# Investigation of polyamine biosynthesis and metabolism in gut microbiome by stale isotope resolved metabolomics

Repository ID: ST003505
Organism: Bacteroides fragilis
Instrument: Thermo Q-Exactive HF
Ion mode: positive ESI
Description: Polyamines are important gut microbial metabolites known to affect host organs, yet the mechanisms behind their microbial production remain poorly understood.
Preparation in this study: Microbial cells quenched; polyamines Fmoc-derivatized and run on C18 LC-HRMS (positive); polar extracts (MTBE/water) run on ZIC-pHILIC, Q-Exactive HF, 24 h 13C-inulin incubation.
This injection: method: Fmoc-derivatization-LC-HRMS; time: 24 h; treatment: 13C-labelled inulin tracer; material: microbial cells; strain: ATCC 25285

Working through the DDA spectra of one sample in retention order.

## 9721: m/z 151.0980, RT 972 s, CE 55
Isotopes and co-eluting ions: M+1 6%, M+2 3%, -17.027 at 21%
56.0504 43 C3H6N+
67.0299 37
68.0503 173 C4H6N+
69.0455 78 C3H5N2+
70.0659 32
81.0454 42 C4H5N2+
82.0658 101 C5H8N+
83.0610 123 C4H7N2+
84.0563 33
93.0453 50 C5H5N2+
94.0657 30
95.0609 55 C5H7N2+
96.0562 77 C4H6N3+
97.0766 38
107.0608 36
108.0562 35
109.0765 219 C6H9N2+
110.0717 445 C5H8N3+
110.0842 96
111.0795 999
122.0716 32
123.0920 38
124.0873 143 C6H10N3+
134.0716 104 C7H8N3+
151.0981 330 precursor
Interpretation: The ion is C7H11N4+. Estimated probability 0.99.

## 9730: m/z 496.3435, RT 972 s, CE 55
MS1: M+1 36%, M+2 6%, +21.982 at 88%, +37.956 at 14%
57.0707 75 C4H9+
88.0399 72 C3H6NO2+
178.0779 507 C14H10+•
179.0858 999 C14H11+
180.0891 77
212.2375 151 C14H30N+
256.2272 111
327.0789 45
Interpretation: Ion C31H46NO4+, likely [M+H]+ of C31H45NO4; structure open. Class: Fluorenes. Estimated probability 0.95.

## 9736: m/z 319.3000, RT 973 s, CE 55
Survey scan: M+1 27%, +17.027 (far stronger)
55.0550 108 C4H7+
57.0707 58 C4H9+
67.0550 839 C5H7+
69.0707 186 C5H9+
71.0616 31
79.0549 126 C6H7+
81.0706 999 C6H9+
83.0861 59 C6H11+
91.0548 83 C7H7+
93.0705 149 C7H9+
95.0861 749 C7H11+
96.0895 39
97.1017 48 C7H13+
98.0458 31
105.0704 76 C8H9+
107.0860 83 C8H11+
109.1017 300 C8H13+
119.0857 54 C9H11+
121.1016 78 C9H13+
123.1171 72 C9H15+
133.1012 46 C10H13+
135.1170 50 C10H15+
211.0893 35
304.8676 32
Interpretation: Ion formula probably C22H39O+. Estimated probability 0.51.

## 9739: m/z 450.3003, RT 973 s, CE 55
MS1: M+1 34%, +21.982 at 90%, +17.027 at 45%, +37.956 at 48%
55.0552 43 C4H7+
57.0708 98 C4H9+
67.0551 42 C5H7+
69.0707 63 C5H9+
81.0707 55 C6H9+
83.0863 44 C6H11+
95.0860 88 C7H11+
105.0339 80 C7H5O+
131.0861 46 C10H11+
141.0702 42 C11H9+
143.0858 43 C11H11+
157.0650 70 C11H9O+
159.0810 74 C11H11O+
167.0861 41 C13H11+
171.0807 91 C12H11O+
178.0779 565 C14H10+•
179.0859 999 C14H11+
180.0890 75
185.0964 52 C13H13O+
187.0757 317 C12H11O2+
197.0964 39
199.0757 79 C13H11O2+
209.0966 32
213.0911 40 C14H13O2+
225.0917 44 C15H13O2+
228.2331 46 C14H30NO+
304.8676 45
Interpretation: The ion is C29H40NO3+. Estimated probability 0.99.

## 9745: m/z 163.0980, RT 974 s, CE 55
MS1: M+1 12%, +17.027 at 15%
53.0395 86 C4H5+
54.0347 999 C3H4N+
55.9353 81
56.0504 68 C3H6N+
68.0503 99 C4H6N+
71.9411 106
72.9379 561
79.0551 89 C6H7+
80.0503 77 C5H6N+
81.0454 634 C4H5N2+
82.0533 133
90.9483 336
93.0453 83 C5H5N2+
94.0657 69 C6H8N+
95.0498 394
95.0609 286 C5H7N2+
96.0689 81
97.0768 138 C5H9N2+
99.9484 82
105.0340 200
105.0452 184 C6H5N2+
107.0611 123 C6H7N2+
108.0563 105 C5H6N3+
110.0718 135 C5H8N3+
113.9642 499
119.0608 73 C7H7N2+
120.0561 72 C6H6N3+
121.0765 154 C7H9N2+
122.0716 619 C6H8N3+
123.0796 150 C6H9N3+•
131.9744 185
133.0287 411
135.0442 495
136.0872 242 C7H10N3+
146.0712 191 C8H8N3+
163.0980 806 precursor
Interpretation: The ion is C8H11N4+. Estimated probability 0.99.

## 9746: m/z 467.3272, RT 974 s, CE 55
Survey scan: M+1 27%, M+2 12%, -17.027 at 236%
55.0551 69 C4H7+
57.0708 42 C4H9+
67.0550 39
69.0706 57 C5H9+
81.0706 58 C6H9+
83.0863 47 C6H11+
93.0356 35
95.0862 42 C7H11+
171.1023 38
178.0780 508 C14H10+•
179.0860 999 C14H11+
180.0891 189
228.2331 51 C14H30NO+
278.7921 42
432.8817 44
Interpretation: The ion is C29H43N2O3+. Another ion of the same compound would help confirm this. Estimated probability 0.97.

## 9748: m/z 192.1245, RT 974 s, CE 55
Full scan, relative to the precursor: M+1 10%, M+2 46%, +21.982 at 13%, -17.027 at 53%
56.0504 255 C3H6N+
68.0503 201 C4H6N+
70.0659 300 C4H8N+
70.9616 151
70.9989 196
76.9338 214
81.0455 333 C4H5N2+
82.0658 212 C5H8N+
83.0612 229 C4H7N2+
94.9441 178
95.0610 268 C5H7N2+
105.0704 596
106.9440 175
107.0608 184 C6H7N2+
109.0766 363 C6H9N2+
110.0717 999 C5H8N3+
111.0796 537
112.0873 331 C5H10N3+
113.0643 160
118.9677 693
122.0718 245 C6H8N3+
124.0873 491 C6H10N3+
133.0651 450 C7H7N3+•
133.0763 514 C8H9N2+
134.0717 432 C7H8N3+
136.0872 354 C7H10N3+
138.1026 174 C7H12N3+
149.0826 264 C7H9N4+
150.0665 164
150.1027 398 C8H12N3+
151.0980 596 C7H11N4+
151.9414 497
152.1061 248 C7H12N4+•
163.0985 150 C8H11N4+
165.1138 363 C8H13N4+
192.1247 612 precursor
Interpretation: The ion is C9H14N5+. Estimated probability 0.99.

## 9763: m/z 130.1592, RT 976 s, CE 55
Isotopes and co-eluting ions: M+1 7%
53.0031 43
55.0552 32
57.0709 69 C4H9+
64.0162 38
68.0212 31
72.0817 48 C4H10N+
74.0973 46 C4H12N+
79.9272 32
84.0451 36
88.0764 41
88.1127 999 C5H14N+
89.1162 42
98.0720 46
130.1593 687 precursor
Interpretation: The ion is C8H20N+. Class: Organonitrogen compounds. Estimated probability 1.00.

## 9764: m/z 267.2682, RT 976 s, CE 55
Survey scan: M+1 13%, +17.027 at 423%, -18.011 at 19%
53.0030 151
55.0551 356 C4H7+
57.0707 999 C4H9+
67.0551 715 C5H7+
69.0707 321 C5H9+
71.0864 433 C5H11+
79.0551 145 C6H7+
81.0706 603 C6H9+
83.0863 325 C6H11+
85.1017 112 C6H13+
93.0704 143 C7H9+
95.0861 821 C7H11+
96.0894 83
97.1019 140 C7H13+
109.1017 180 C8H13+
112.9792 92
115.8746 86
233.7971 100
261.1993 116
Interpretation: The ion is C18H35O+. Class: Fatty Acyls. Estimated probability 1.00.

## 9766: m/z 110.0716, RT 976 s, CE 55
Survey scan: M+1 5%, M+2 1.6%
51.0519 18
60.0644 17
68.0502 121 C4H6N+
69.0455 134 C3H5N2+
70.0659 164 C4H8N+
70.9338 26
82.0659 26
83.0610 44 C4H7N2+
88.0048 35
93.0453 47 C5H5N2+
97.0101 34
107.1359 20
110.0718 999 precursor
Interpretation: The ion is C5H8N3+. Estimated probability 1.00.

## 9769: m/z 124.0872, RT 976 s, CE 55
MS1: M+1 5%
54.0347 47 C3H4N+
56.0504 108 C3H6N+
65.9377 26
67.8943 20
68.0503 30 C4H6N+
80.0502 85 C5H6N+
80.9944 21
81.0455 124 C4H5N2+
81.0904 24
82.0531 45
83.0610 128 C4H7N2+
95.0609 31 C5H7N2+
97.0766 66 C5H9N2+
107.0609 140 C6H7N2+
124.0873 999 precursor
Interpretation: The ion is C6H10N3+. Estimated probability 1.00. Co-elutes with 9748, which gives this ion as a fragment: possibly formed in the source.

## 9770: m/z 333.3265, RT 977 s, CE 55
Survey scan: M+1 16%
81.0705 40 C6H9+
110.0842 32
122.0844 192 C7H10N2+•
123.0921 999 C7H11N2+
135.0920 116 C8H11N2+
136.0998 46
137.1077 45 C8H13N2+
149.1075 107 C9H13N2+
179.0857 72
206.7821 71
304.8628 45
304.8795 38
318.3039 69
333.3268 810 precursor
Interpretation: The ion is C22H41N2+. Estimated probability 0.99.
